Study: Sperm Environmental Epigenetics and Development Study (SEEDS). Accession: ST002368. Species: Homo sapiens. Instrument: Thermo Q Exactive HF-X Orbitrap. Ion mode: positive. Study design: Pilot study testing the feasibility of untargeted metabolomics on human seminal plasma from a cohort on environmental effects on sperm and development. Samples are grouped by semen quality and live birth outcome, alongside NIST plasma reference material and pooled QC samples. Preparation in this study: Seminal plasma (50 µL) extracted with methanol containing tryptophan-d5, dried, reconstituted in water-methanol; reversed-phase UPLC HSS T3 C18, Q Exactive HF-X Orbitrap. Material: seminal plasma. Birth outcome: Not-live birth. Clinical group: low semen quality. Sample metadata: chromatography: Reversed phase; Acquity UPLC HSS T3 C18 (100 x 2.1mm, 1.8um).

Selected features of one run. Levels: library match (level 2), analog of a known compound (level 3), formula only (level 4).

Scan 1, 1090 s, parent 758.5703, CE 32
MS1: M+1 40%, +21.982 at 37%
184.0735,1.000 "C5H15NO4P+" / 86.0964,0.105 "C5H12N+" / 125.0000,0.072 "C2H6O4P+"
Call: Lipid PC 34:2 (C42H80NO8P, [M+H]+); chains and positions are not fixed. Estimated probability 0.98.

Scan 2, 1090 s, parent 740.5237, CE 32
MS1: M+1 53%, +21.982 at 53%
599.5027,1.000 "C39H67O4+" / 313.2735,0.685 "C19H37O3+" / 95.0857,0.193 "C7H11+" / 57.0701,0.179 "C4H9+" / 91.0545,0.161 "C7H7+" / 81.0701,0.158 "C6H9+" / 119.0859,0.134 "C9H11+" / 67.0544,0.132 "C5H7+" / 109.1012,0.125 "C8H13+" / 71.0854,0.124 "C5H11+" / 85.1009,0.123 "C6H13+" / 105.0697,0.115 "C8H9+" / 79.0539,0.109 "C6H7+" / 203.1789,0.104 "C15H23+" / 133.1018,0.092 "C10H13+" / 556.5047,0.089 / 93.0700,0.082 "C7H9+" / 83.0856,0.080 "C6H11+" / 146.9820,0.071 / 680.4833,0.064 / 69.0698,0.064 "C5H9+" / 86.0962,0.061 "C5H12N+" / 123.1170,0.060 "C9H15+" / 55.0544,0.056 "C4H7+" / 147.1178,0.055 "C11H15+" / 131.0860,0.053 "C10H11+" / 117.0693,0.052 "C9H9+" / 164.0090,0.051 / 302.8157,0.050 / 97.1014,0.050 "C7H13+" / 121.1011,0.048 "C9H13+" / 239.2391,0.044 / 107.0854,0.043 "C8H11+" / 171.1182,0.041 / 557.5109,0.041 / 120.9661,0.040
Call: The ion is C41H75NO8P+. Likely class: Glycerophospholipids. Estimated probability 1.00.

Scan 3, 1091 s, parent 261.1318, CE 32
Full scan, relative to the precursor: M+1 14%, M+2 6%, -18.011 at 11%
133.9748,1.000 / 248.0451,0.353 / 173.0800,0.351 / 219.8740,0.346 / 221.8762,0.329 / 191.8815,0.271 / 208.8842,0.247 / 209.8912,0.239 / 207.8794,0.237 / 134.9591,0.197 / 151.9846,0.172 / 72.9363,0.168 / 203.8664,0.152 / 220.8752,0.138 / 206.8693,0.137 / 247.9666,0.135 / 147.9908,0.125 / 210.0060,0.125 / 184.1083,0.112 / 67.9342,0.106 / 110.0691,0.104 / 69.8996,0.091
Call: Unassigned.

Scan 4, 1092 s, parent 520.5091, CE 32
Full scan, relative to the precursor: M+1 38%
264.2683,1.000 "C18H34N+" / 282.2789,0.119 "C18H36NO+" / 252.2685,0.097 "C17H34N+" / 520.5083,0.062 "precursor" / 82.0651,0.043 "C5H8N+"
Call: Cer 18:1;O2/16:0, C34H67NO3, [M+H-H2O]+; ceramide by its class-specific fragments. Double-bond positions are not determined.

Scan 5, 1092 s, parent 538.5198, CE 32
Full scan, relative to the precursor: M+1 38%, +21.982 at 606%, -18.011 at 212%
264.2685,1.000 "C18H34N+" / 282.2791,0.110 "C18H36NO+" / 252.2686,0.096 "C17H34N+" / 520.5084,0.083 "C34H66NO2+ loss of H2O" / 82.0651,0.038
Call: Lipid: Cer 18:1;O2/16:0 (C34H67NO3, [M+H]+). Double-bond positions are not determined.

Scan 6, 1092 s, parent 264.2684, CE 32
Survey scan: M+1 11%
264.2685,1.000 "precursor" / 82.0651,0.079 "C5H8N+" / 96.0808,0.020 "C6H10N+" / 146.9745,0.018 / 227.9530,0.016 / 96.9374,0.011 / 93.0697,0.009 "C7H9+" / 67.0542,0.009 "C5H7+" / 234.9602,0.007 / 66.0621,0.007 / 128.9640,0.007 / 209.8781,0.007 / 79.0543,0.006 "C6H7+" / 107.0853,0.006 "C8H11+" / 81.0694,0.006 "C6H9+" / 57.9348,0.006 / 95.0853,0.006 "C7H11+" / 66.0707,0.005 / 203.8812,0.005 / 210.8797,0.005
Call: The ion is C18H34N+. Possibly formed in the source. Estimated probability 0.98.

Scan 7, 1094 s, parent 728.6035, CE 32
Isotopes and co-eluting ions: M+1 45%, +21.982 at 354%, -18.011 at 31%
264.2686,1.000 "C18H34N+" / 548.5356,0.119 / 236.2362,0.099 / 252.2694,0.090 "C17H34N+" / 282.2803,0.070 "C18H36NO+" / 530.5272,0.047 / 710.5839,0.044 / 82.0651,0.031
Call: Fragments are those of a hexosylceramide. Mass fits HexCer 18:1;O2/18:0, C42H81NO8, as [M+H]+.

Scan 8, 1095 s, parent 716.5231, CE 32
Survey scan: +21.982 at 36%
575.5044,1.000 "C37H67O4+" / 95.0852,0.151 "C7H11+" / 81.0699,0.127 "C6H9+" / 67.0545,0.106 "C5H7+" / 109.1014,0.096 "C8H13+" / 57.0704,0.079 "C4H9+" / 71.0858,0.078 "C5H11+" / 123.1168,0.073 "C9H15+" / 184.0741,0.062 "C5H15NO4P+" / 83.0853,0.060 "C6H11+" / 85.1015,0.057 "C6H13+" / 69.0702,0.054 "C5H9+" / 306.2833,0.050 / 239.2374,0.045 "C16H31O+" / 63.9411,0.042 / 97.1012,0.041 "C7H13+" / 133.1014,0.032
Call: The ion is C39H75NO8P+. Likely class: Glycerophospholipids. Estimated probability 1.00.

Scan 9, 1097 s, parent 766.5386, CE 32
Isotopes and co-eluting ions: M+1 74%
625.5189,1.000 "C41H69O4+" / 339.2895,0.583 "C21H39O3+" / 95.0856,0.244 "C7H11+" / 81.0700,0.201 "C6H9+" / 91.0545,0.199 "C7H7+" / 69.0701,0.164 "C5H9+" / 67.0543,0.153 "C5H7+" / 93.0702,0.138 "C7H9+" / 121.1011,0.126 "C9H13+" / 105.0700,0.126 "C8H9+" / 119.0849,0.114 "C9H11+" / 135.1163,0.109 "C10H15+" / 203.1786,0.107 / 109.1009,0.105 "C8H13+" / 79.0541,0.100 "C6H7+" / 83.0853,0.096 "C6H11+" / 97.1015,0.092 "C7H13+" / 107.0853,0.078 "C8H11+" / 55.0546,0.071 "C4H7+" / 133.1011,0.069 "C10H13+" / 184.0734,0.067 "C5H15NO4P+" / 117.0699,0.066 "C9H9+" / 131.0865,0.062 "C10H11+" / 330.2806,0.060 "C22H36NO+" / 171.1165,0.048 "C13H15+" / 57.0700,0.044 "C4H9+" / 145.1015,0.044 "C11H13+" / 71.0854,0.040 "C5H11+" / 97.0646,0.039 / 123.1177,0.037 / 361.2771,0.037 / 157.1019,0.035 / 265.2520,0.033 / 85.1016,0.032 / 185.1336,0.032 / 149.1322,0.031
Call: The ion is C43H77NO8P+. Likely class: Glycerophospholipids. Estimated probability 1.00.

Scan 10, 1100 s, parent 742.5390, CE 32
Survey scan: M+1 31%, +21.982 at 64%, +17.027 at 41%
601.5191,1.000 "C39H69O4+" / 81.0700,0.207 "C6H9+" / 95.0857,0.202 "C7H11+" / 67.0544,0.148 "C5H7+" / 109.1014,0.108 "C8H13+" / 69.0701,0.101 "C5H9+" / 83.0857,0.096 "C6H11+" / 121.1017,0.092 "C9H13+" / 93.0701,0.075 "C7H9+" / 135.1176,0.069 "C10H15+" / 123.1165,0.066 "C9H15+" / 97.1012,0.062 "C7H13+" / 107.0858,0.056 "C8H11+" / 265.2523,0.055 "C18H33O+" / 55.0545,0.045 "C4H7+" / 306.2802,0.043 "C20H36NO+" / 79.0542,0.042 "C6H7+" / 149.1324,0.037 / 263.2376,0.034
Call: Fragments are those of a phosphatidylethanolamine. Mass fits PE 36:3, C41H76NO8P, as [M+H]+.

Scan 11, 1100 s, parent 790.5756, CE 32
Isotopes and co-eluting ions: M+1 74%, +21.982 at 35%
184.0735,1.000 "C5H15NO4P+" / 86.0964,0.105 "C5H12N+" / 125.0000,0.072 "C2H6O4P+"
Call: [M+H]+ of PC O-38:7, C46H80NO7P (rule-based lipid annotation).

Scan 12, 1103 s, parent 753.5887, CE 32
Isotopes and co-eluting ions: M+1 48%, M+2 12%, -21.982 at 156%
570.5226,1.000 "C36H69NNaO2+" / 694.5150,0.612 "C38H74NNaO6P+ loss of C3H9N" / 146.9819,0.461 "C2H5NaO4P+" / 86.0965,0.438 "C5H12N+" / 753.5890,0.295 "precursor" / 71.0730,0.043 / 308.2952,0.041 "C20H38NO+" / 530.5303,0.041 "C36H68NO+"
Call: Lipid SM 36:1;O2 (C41H83N2O6P, [M+Na]+); chains and positions are not fixed. Estimated probability 0.98.

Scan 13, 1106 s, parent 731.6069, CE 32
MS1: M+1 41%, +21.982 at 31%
184.0735,1.000 "C5H15NO4P+" / 86.0965,0.094 "C5H12N+" / 125.0000,0.069 "C2H6O4P+"
Call: Fragments are those of a sphingomyelin. Mass fits SM 36:1;O2, C41H83N2O6P, as [M+H]+.

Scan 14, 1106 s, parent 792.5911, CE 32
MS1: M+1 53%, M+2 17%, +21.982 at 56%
184.0734,1.000 "C5H15NO4P+" / 86.0964,0.106 "C5H12N+" / 124.9999,0.075 "C2H6O4P+"
Call: [M+H]+ of PC O-38:6, C46H82NO7P (rule-based lipid annotation).

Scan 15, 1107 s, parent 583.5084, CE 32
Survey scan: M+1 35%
279.2682,1.000 "C19H35O+" / 95.0856,0.675 "C7H11+" / 81.0699,0.660 "C6H9+" / 67.0544,0.571 "C5H7+" / 93.0700,0.532 "C7H9+" / 79.0543,0.473 "C6H7+" / 121.1012,0.468 "C9H13+" / 97.0649,0.427 "C6H9O+" / 91.0543,0.397 "C7H7+" / 69.0336,0.395 "C4H5O+" / 69.0700,0.386 "C5H9+" / 107.0857,0.359 "C8H11+" / 109.1014,0.352 "C8H13+" / 83.0855,0.337 "C6H11+" / 135.1169,0.316 "C10H15+" / 119.0856,0.291 "C9H11+" / 105.0699,0.281 "C8H9+" / 97.1013,0.275 "C7H13+" / 55.0546,0.250 "C4H7+" / 133.1014,0.209 "C10H13+" / 583.5104,0.209 "precursor" / 57.0702,0.204 "C4H9+" / 131.0858,0.170 "C10H11+" / 71.0856,0.161 "C5H11+" / 117.0699,0.149 "C9H9+" / 203.1800,0.142 "C15H23+" / 123.1167,0.133 "C9H15+" / 83.0493,0.130 "C5H7O+" / 149.1335,0.118 "C11H17+" / 145.1012,0.114 "C11H13+" / 85.1014,0.094 "C6H13+" / 111.1167,0.091 "C8H15+" / 157.1008,0.091 "C12H13+" / 147.1171,0.090 "C11H15+" / 171.1166,0.075 "C13H15+" / 285.2226,0.070 "C20H29O+"
Call: Tentative composition C39H67O3+. This ion alone may not settle the call. Estimated probability 0.77.

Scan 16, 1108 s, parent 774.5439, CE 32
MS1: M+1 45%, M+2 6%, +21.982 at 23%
385.2737,1.000 "C25H37O3+" / 390.2769,0.314 "C20H41NO4P+" / 91.0544,0.171 "C7H7+" / 93.0700,0.157 "C7H9+" / 67.0544,0.147 / 79.0543,0.142 / 81.0700,0.128 / 95.0856,0.127 "C7H11+" / 292.2998,0.109 "C20H38N+" / 105.0699,0.103 "C8H9+" / 119.0856,0.102 "C9H11+" / 131.0858,0.095 "C10H11+" / 107.0856,0.079 "C8H11+" / 133.1012,0.071 "C10H13+" / 117.0699,0.069 "C9H9+" / 121.1012,0.062 "C9H13+" / 184.0737,0.056 "C5H15NO4P+" / 145.1012,0.055 "C11H13+" / 109.1013,0.049 "C8H13+" / 69.0701,0.041 / 147.1173,0.037 "C11H15+" / 129.0706,0.036 "C10H9+" / 55.0545,0.035 / 159.1165,0.035 "C12H15+" / 143.0857,0.034 "C11H11+"
Call: Level 3: C45H76NO7P | [M+H]+ | PE O-40:8 or isomer.

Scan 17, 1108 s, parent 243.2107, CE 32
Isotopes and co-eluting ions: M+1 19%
243.2108,1.000 "precursor" / 147.1169,0.185 "C11H15+ loss of C7H12" / 161.1326,0.155 "C12H17+ loss of C6H10" / 135.1170,0.142 "C10H15+" / 95.0856,0.100 "C7H11+" / 133.1013,0.097 "C10H13+" / 187.1484,0.089 "C14H19+ loss of C4H8" / 109.1015,0.083 "C8H13+" / 149.1326,0.076 "C11H17+ loss of C7H10" / 121.1014,0.067 "C9H13+" / 107.0857,0.064 "C8H11+" / 81.0699,0.056 "C6H9+" / 173.1327,0.045 "C13H17+ loss of C5H10" / 105.0697,0.038 "C8H9+" / 119.0858,0.035 "C9H11+" / 93.0699,0.033 "C7H9+" / 159.1171,0.032 "C12H15+ loss of C6H12" / 196.9751,0.031 / 105.0336,0.030 / 201.1633,0.030 "C15H21+ loss of C3H6" / 220.8837,0.027 / 145.1017,0.021 "C11H13+ loss of C7H14" / 91.0543,0.019 "C7H7+" / 67.0545,0.018 "C5H7+" / 131.0860,0.017 "C10H11+" / 215.1790,0.015 "C16H23+ loss of C2H4" / 175.1481,0.015 "C13H19+ loss of C5H8" / 123.1167,0.015 "C9H15+" / 202.8759,0.013 / 214.9855,0.012 / 163.1483,0.012 "C12H19+ loss of C6H8" / 79.0541,0.012 "C6H7+" / 69.0697,0.009 "C5H9+" / 224.9688,0.009 / 83.0852,0.009 "C6H11+" / 229.9986,0.007
Call: The ion is C18H27+. Estimated probability 1.00.

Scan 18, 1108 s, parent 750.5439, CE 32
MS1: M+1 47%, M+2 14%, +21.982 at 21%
609.5245,1.000 "C41H69O3+" / 71.0857,0.871 "C5H11+" / 57.0702,0.841 "C4H9+" / 85.1013,0.669 "C6H13+" / 57.0338,0.351 "C3H5O+" / 99.1169,0.106 "C7H15+" / 354.2797,0.084 "C24H36NO+" / 184.0734,0.073 "C5H15NO4P+" / 81.0701,0.070 "C6H9+" / 91.0543,0.065 "C7H7+" / 95.0855,0.058 "C7H11+" / 79.0544,0.055 "C6H7+" / 93.0702,0.053 "C7H9+" / 281.2830,0.050 / 113.1326,0.050 "C8H17+" / 131.0853,0.049 "C10H11+" / 105.0699,0.046 "C8H9+" / 67.0546,0.045 "C5H7+" / 127.1482,0.044 "C9H19+" / 119.0858,0.044 "C9H11+" / 133.1017,0.039 / 69.0700,0.035 / 141.1641,0.033 / 225.2578,0.033 / 107.0853,0.033 / 75.0444,0.030
Call: The ion is C43H77NO7P+. Likely class: Glycerophospholipids. Estimated probability 0.96.
